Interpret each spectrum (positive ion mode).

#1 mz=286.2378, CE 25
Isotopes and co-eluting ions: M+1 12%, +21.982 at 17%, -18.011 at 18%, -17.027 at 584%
221.1742	44
240.7736	47
251.2007	100	C16H27O2+
269.2124	71	C16H29O3+
-> The ion is C16H32NO3+. (p = 0.96). Retention time: 22.1 min.

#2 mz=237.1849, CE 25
95.0863	38	C7H11+
97.0656	31	C6H9O+
107.0864	43	C8H11+
117.9089	30
138.0045	31
159.8418	28
177.1641	34	C13H21+
219.2103	43
237.1860	100	C15H25O2+ (precursor)
-> The ion is C15H25O2+. (p = 0.98). Retention time: 23.9 min.
Structure candidates for C15H24O2 [M+H]+, most likely first: CC(=O)OC1C=C2CCC(C)C(C)C2(C)CC1 9%; CC(=O)OC(C)C=CC1C(C)=CCCC1(C)C 7%; beta-Ionyl acetate, CC(=O)OC(C)C=CC1=C(C)CCCC1(C)C 5%; other 79%

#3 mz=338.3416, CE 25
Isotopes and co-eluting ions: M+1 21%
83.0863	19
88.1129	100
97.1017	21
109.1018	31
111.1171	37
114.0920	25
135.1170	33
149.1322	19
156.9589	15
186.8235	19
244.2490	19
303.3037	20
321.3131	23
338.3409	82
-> Not annotated. Retention time: 23.4 min.

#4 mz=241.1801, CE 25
81.0706	47	C6H9+
109.1022	46	C8H13+
113.0968	73	C7H13O+
121.1019	59	C9H13+
123.9204	44
135.1170	39	C10H15+
196.1720	33
205.1212	36
223.1697	100	C14H23O2+
-> The ion is C14H25O3+. (p = 0.97). Retention time: 21.0 min.

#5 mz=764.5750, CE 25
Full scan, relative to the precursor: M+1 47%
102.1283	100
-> Unknown. Retention time: 20.4 min.

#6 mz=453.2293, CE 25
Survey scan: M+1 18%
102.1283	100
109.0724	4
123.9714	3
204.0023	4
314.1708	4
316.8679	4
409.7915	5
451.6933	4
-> Not annotated. Retention time: 21.7 min.

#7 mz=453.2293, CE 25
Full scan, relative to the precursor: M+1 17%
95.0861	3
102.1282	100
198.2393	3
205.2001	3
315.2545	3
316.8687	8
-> Unassigned. Retention time: 21.6 min.

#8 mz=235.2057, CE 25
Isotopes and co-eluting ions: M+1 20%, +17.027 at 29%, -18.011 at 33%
89.0483	39
95.0861	56	C7H11+
117.1368	43
133.1017	47	C10H13+
217.1955	100	C16H25+
235.2064	89	C16H27O+ (precursor)
-> The ion is C16H27O+. (p = 0.97). Retention time: 22.5 min.

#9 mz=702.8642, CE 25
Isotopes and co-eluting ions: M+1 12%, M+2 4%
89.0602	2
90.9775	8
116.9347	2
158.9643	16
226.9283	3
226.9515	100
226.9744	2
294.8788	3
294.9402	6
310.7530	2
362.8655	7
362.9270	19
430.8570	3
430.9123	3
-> Unknown. Retention time: 20.7 min.

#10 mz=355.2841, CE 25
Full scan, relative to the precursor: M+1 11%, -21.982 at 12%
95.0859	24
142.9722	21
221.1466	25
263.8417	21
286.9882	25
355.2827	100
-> No annotation. Retention time: 23.2 min.

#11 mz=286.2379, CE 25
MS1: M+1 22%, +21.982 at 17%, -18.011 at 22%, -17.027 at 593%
155.1442	45	C10H19O+
223.2062	54	C15H27O+
251.2008	100	C16H27O2+
251.9218	43
269.2101	100
-> The ion is C16H32NO3+. (p = 0.96). Retention time: 22.9 min.

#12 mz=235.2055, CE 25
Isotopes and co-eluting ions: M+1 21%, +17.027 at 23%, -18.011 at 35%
81.0706	45	C6H9+
95.9677	34
108.9763	44
147.1169	34	C11H15+
217.1952	100	C16H25+
-> The ion is C16H27O+. (p = 0.95). Retention time: 23.7 min.
Structure candidates for C16H26O [M+H]+, most likely first: C=C1C2CC(CC2C2CCCC(O)C2)C1(C)C 7%; CC(C)C1(O)CC2(CC3CC4CC3CC2C4)C1 5%; 2-butyl-4-prop-2-enyl-1-oxaspiro[4.5]dec-3-ene, C=CCC1=CC(CCCC)OC12CCCCC2 5%; other 83%

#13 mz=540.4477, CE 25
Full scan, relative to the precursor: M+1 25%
80.8951	15
89.0601	87
91.9473	21
133.0865	100
177.1128	18
233.0119	15
256.2642	29	C16H34NO+
327.2016	56
369.7920	21
418.8967	17
540.4556	18	C28H62NO8+ (precursor)
-> The ion is C28H62NO8+. (p = 0.98). Retention time: 20.2 min.

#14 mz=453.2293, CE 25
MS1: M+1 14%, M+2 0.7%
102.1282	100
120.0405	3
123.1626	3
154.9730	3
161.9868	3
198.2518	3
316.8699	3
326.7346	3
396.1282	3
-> Not annotated. Retention time: 22.4 min.

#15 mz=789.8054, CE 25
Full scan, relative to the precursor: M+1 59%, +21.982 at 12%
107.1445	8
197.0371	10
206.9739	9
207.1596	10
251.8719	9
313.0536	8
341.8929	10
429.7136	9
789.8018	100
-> No annotation. Retention time: 21.1 min.

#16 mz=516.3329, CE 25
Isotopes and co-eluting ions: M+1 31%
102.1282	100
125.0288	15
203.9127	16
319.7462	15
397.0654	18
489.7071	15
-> No confident match or formula. Retention time: 20.4 min.

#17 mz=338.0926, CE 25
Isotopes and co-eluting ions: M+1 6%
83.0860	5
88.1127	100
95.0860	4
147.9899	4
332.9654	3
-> Not annotated. Retention time: 20.6 min.

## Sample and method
Acquired on: Thermo Q Exactive Orbitrap
Run type: pooled QC
Method: positive ion mode
Run details: sample source: Renal cancer cells (RCC4) Factor Value[Ion; chromatography: Reversed phase; ACQUITY UPLC CSH C18 (150 x 2.1mm,1.7um)
Data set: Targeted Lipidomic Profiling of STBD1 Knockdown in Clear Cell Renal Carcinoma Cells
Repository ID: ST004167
